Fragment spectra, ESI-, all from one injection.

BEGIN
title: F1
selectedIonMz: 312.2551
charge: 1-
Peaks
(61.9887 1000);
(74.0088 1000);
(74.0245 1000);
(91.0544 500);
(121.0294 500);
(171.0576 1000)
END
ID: Composition C18H34NO3-; not identified further. Class: Carboxylic acids and derivatives. RT 2.2 min.

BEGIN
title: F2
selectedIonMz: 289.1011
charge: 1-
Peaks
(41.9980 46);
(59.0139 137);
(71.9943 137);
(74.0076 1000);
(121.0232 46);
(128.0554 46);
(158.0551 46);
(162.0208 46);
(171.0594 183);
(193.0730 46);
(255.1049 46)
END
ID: C15H17N2O2S-; most likely C15H18N2O2S as [M-H]-. No structure assigned. RT 2.2 min.
Structure candidates for C15H18N2O2S [M-H]-, most likely first: CC1(C)CN2C(=O)C(NC(=O)Cc3ccccc3)C2S1 (in silico), p=0.20 | CC1SC2C(NC(=O)Cc3ccccc3)C(=O)N2C1C, p=0.03 | not listed, p=0.77

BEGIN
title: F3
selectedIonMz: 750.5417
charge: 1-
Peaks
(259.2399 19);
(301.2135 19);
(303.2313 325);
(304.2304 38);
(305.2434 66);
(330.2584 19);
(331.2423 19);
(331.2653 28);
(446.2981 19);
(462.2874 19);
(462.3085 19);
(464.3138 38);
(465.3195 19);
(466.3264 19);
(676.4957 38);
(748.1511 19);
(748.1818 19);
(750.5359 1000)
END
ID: Tentative: PE O-38:5 (C43H78NO7P, [M-H]-). (ether phosphatidylethanolamine). RT 2.3 min.

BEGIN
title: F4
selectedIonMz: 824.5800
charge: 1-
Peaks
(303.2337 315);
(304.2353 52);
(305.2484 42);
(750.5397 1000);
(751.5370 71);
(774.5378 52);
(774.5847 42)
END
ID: Tentative: PC O-36:5 (C44H80NO7P, [M+CH3COO]-). (ether phosphatidylcholine). RT 2.3 min.

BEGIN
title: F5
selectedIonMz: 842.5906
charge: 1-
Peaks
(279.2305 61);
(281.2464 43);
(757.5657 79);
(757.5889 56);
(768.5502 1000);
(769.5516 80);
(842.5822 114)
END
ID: Composition C46H85NO10P-; not identified further. Class: Glycerophospholipids. RT 2.4 min.

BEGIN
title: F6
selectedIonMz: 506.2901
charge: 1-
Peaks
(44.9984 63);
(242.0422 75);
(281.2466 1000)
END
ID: C24H45NO8P-; most likely C24H46NO8P as [M-H]-. No structure assigned. Class: Glycerophospholipids. RT 2.8 min.
Structure candidates for C24H46NO8P [M-H]-, most likely first: CCCCCCCCC=CCCCCCCCC(=O)OCC(COP(=O)(O)OCCN)OC=O (in silico), p=0.15 | CCCCCCCCC=CCCCCCCCC(=O)OC(COC=O)COP(=O)(O)OCCN (in silico), p=0.08 | not listed, p=0.77

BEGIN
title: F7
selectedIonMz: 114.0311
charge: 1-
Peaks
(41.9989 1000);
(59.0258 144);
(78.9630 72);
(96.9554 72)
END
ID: Composition C3H4N3O2-; not identified further. RT 3.0 min.
Structure candidates for C3H5N3O2 [M-H]-, most likely first: 1-Aminohydantoin, NN1CC(=O)NC1=O, p=0.16 | not listed, p=0.84

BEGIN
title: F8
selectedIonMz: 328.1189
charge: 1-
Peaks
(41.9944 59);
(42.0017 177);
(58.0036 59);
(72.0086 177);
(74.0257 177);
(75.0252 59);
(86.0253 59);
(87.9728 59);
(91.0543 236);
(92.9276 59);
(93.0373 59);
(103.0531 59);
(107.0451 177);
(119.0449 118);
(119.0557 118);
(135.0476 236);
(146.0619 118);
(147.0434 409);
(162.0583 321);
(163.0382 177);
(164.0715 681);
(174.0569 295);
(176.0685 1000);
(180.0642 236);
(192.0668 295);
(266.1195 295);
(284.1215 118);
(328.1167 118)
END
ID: C18H18NO5-; most likely C18H19NO5 as [M-H]-. No structure assigned. Class: Carboxylic acids and derivatives. RT 3.1 min.
Structure candidates for C18H19NO5 [M-H]-, most likely first: O=C(NC(Cc1ccccc1)C(=O)O)C(O)Cc1ccc(O)cc1 (in silico), p=0.09 | O=C(NC(Cc1ccccc1)C(=O)O)C(O)Cc1cccc(O)c1 (in silico), p=0.04 | not listed, p=0.87

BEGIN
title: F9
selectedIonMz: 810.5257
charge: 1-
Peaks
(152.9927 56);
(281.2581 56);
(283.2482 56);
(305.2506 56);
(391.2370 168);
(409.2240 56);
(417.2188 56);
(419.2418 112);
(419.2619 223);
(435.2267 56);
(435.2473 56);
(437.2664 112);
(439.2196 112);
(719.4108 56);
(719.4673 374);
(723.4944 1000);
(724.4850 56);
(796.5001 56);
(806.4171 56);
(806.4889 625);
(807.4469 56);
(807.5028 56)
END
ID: Lipid PS 38:4 (C44H78NO10P, [M-H]-); chains and positions are not fixed. RT 3.2 min.

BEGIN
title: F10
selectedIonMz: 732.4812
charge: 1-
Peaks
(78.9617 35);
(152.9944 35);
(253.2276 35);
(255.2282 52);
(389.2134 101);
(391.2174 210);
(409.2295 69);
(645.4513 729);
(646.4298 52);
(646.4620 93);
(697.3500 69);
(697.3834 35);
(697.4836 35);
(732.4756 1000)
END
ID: C38H71NO10P-; most likely C38H72NO10P as [M-H]-. No structure assigned. Class: Glycerophospholipids. RT 3.3 min.

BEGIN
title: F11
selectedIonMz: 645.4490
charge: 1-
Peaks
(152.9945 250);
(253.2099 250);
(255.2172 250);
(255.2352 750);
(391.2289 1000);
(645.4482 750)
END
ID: Composition C35H66O8P-; not identified further. Class: Glycerophospholipids. RT 3.3 min.

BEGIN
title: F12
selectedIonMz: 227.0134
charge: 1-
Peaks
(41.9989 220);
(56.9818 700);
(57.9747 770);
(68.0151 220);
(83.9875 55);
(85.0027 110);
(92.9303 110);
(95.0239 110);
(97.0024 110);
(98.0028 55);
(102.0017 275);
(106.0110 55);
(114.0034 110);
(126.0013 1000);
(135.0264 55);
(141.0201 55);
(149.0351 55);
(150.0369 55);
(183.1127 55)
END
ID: C8H7N2O4S-; most likely C8H8N2O4S as [M-H]-. No structure assigned. Class: Carboxylic acids and derivatives. RT 3.4 min.

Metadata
Source: Homo sapiens
MS platform: ABI Sciex 6600 TripleTOF
Genotype: wild type
Material: Cultured cells
Strain: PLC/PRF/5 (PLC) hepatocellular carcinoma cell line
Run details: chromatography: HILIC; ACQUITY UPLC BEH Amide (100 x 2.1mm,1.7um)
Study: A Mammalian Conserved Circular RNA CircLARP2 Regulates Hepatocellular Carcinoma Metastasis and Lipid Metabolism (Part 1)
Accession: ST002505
